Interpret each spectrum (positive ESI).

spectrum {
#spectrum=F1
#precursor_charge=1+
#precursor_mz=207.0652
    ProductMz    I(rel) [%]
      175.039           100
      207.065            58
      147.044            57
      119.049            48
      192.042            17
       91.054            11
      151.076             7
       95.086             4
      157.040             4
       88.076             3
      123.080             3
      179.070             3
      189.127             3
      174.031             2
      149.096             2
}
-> Ion formula C11H11O4+; adduct and structure open. Likely class: Cinnamic acids and derivatives. Elutes at 5.4 min.
Peaks:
- 91.054 = C7H7+
- 119.049 = C8H7O+ (loss of C3H4O3)
- 147.044 = C9H7O2+ (loss of C2H4O2)
- 151.076 = C9H11O2+ (loss of C2O2)
- 175.039 = C10H7O3+ (loss of CH4O)
- 192.042 = C10H8O4+•
- 207.065 = C11H11O4+ (precursor)

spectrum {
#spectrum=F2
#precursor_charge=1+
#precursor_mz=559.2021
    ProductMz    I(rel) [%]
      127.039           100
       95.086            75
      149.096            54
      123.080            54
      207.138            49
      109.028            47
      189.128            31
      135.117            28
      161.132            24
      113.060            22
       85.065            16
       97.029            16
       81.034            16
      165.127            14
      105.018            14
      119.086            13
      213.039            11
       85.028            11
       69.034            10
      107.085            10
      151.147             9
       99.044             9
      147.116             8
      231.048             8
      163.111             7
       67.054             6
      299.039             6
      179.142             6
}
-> Ion C25H35O14+, likely [M+H]+ of C25H34O14; structure open. Elutes at 5.4 min.
Peaks:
- 67.054 = C5H7+
- 69.034 = C4H5O+
- 81.034 = C5H5O+
- 85.028 = C4H5O2+
- 85.065 = C5H9O+
- 95.086 = C7H11+
- 97.029 = C5H5O2+
- 99.044 = C5H7O2+
- 105.018 = C3H5O4+
- 107.085 = C8H11+
- 109.028 = C6H5O2+
- 113.060 = C6H9O2+
- 119.086 = C9H11+
- 123.080 = C8H11O+
- 127.039 = C6H7O3+
- 135.117 = C10H15+
- 147.116 = C11H15+
- 149.096 = C10H13O+
- 161.132 = C12H17+
- 165.127 = C11H17O+
- 189.128 = C13H17O+
- 207.138 = C13H19O2+
- 213.039 = C9H9O6+

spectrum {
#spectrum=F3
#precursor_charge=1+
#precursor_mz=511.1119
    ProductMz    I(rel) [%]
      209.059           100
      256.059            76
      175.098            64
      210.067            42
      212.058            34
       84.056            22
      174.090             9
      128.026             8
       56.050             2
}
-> Ion formula C18H21Cl2N10O4+; adduct and structure open. Likely class: Organonitrogen compounds. Elutes at 5.5 min.
Peaks:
- 84.056 = C3H6N3+
- 128.026 = C6H7ClN+
- 175.098 = C9H11N4+
- 209.059 = C9H10ClN4+
- 210.067 = C12H8N3O+
- 212.058 = C9H11ClN3O+

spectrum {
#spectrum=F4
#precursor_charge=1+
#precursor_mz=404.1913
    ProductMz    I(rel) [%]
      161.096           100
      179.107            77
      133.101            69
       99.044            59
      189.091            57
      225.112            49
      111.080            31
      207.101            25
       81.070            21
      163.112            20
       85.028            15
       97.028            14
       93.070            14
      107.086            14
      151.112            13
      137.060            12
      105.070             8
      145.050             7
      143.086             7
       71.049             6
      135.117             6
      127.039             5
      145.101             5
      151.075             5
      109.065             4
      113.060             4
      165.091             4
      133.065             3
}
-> Ion C18H30NO9+, likely [M+NH4]+ of C18H26O9; structure open. Elutes at 5.5 min.
Peaks:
- 71.049 = C4H7O+
- 81.070 = C6H9+
- 85.028 = C4H5O2+
- 93.070 = C7H9+
- 97.028 = C5H5O2+
- 99.044 = C5H7O2+
- 105.070 = C8H9+
- 107.086 = C8H11+
- 109.065 = C7H9O+
- 111.080 = C7H11O+
- 113.060 = C6H9O2+
- 127.039 = C6H7O3+
- 133.101 = C10H13+
- 135.117 = C10H15+
- 137.060 = C8H9O2+
- 143.086 = C11H11+
- 145.050 = C6H9O4+
- 145.101 = C11H13+
- 151.075 = C9H11O2+
- 151.112 = C10H15O+
- 161.096 = C11H13O+
- 163.112 = C11H15O+
- 179.107 = C11H15O2+
- 189.091 = C12H13O2+
- 207.101 = C12H15O3+
- 225.112 = C12H17O4+

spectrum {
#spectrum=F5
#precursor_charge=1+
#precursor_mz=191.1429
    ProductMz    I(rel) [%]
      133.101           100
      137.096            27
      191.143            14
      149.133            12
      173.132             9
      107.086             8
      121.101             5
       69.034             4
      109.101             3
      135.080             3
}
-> Ion formula C13H19O+; adduct and structure open. Elutes at 5.5 min.
Peaks:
- 107.086 = C8H11+ (loss of C5H8O)
- 121.101 = C9H13+ (loss of C4H6O)
- 133.101 = C10H13+ (loss of C3H6O)
- 137.096 = C9H13O+ (loss of C4H6)
- 149.133 = C11H17+ (loss of C2H2O)
- 173.132 = C13H17+ (loss of H2O)
- 191.143 = C13H19O+ (precursor)

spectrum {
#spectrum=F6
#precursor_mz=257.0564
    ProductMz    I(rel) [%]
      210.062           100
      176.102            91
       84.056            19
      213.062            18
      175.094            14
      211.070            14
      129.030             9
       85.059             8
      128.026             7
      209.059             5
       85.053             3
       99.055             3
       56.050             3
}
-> Not annotated. Elutes at 5.5 min.

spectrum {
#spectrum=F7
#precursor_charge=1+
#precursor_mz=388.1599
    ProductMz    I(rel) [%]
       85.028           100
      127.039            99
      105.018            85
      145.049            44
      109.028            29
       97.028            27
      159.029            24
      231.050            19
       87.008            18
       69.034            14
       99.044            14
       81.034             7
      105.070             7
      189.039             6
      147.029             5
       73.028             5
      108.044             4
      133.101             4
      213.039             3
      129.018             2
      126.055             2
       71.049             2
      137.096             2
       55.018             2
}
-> Ion C17H26NO9+, likely [M+NH4]+ of C17H22O9; structure open. Likely class: Organooxygen compounds. Elutes at 5.5 min.
Peaks:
- 69.034 = C4H5O+
- 73.028 = C3H5O2+
- 81.034 = C5H5O+
- 85.028 = C4H5O2+
- 87.008 = C3H3O3+
- 97.028 = C5H5O2+
- 99.044 = C5H7O2+
- 105.018 = C3H5O4+
- 105.070 = C8H9+
- 109.028 = C6H5O2+
- 127.039 = C6H7O3+
- 133.101 = C10H13+
- 145.049 = C6H9O4+
- 147.029 = C5H7O5+
- 159.029 = C6H7O5+
- 189.039 = C7H9O6+
- 231.050 = C9H11O7+
Possible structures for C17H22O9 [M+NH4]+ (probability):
- O=C(O)CC(=O)OCC1OC(OCCc2ccccc2)C(O)C(O)C1O (in silico), p=15%
- not listed, p=85%

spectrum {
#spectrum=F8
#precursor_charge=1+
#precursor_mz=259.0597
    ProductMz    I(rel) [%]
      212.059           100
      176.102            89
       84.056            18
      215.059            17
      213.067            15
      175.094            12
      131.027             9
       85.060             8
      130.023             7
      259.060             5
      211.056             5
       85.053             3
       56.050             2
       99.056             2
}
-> No confident match or formula. Elutes at 5.5 min.

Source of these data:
Organism or sample type: Arabidopsis thaliana
Acquired on: Q Exactive
Study design: Kava (Piper methysticum) styrylpyrone synthases SPS1 and SPS2 and chalcone synthase CHS were expressed in the Arabidopsis thaliana tt4-2 mutant background. Metabolite profiles of independent transgenic lines are compared with the tt4-2 mutant and wild-type Columbia.
Genotype: tt4-2 mutant expressing kava SPS1
Title: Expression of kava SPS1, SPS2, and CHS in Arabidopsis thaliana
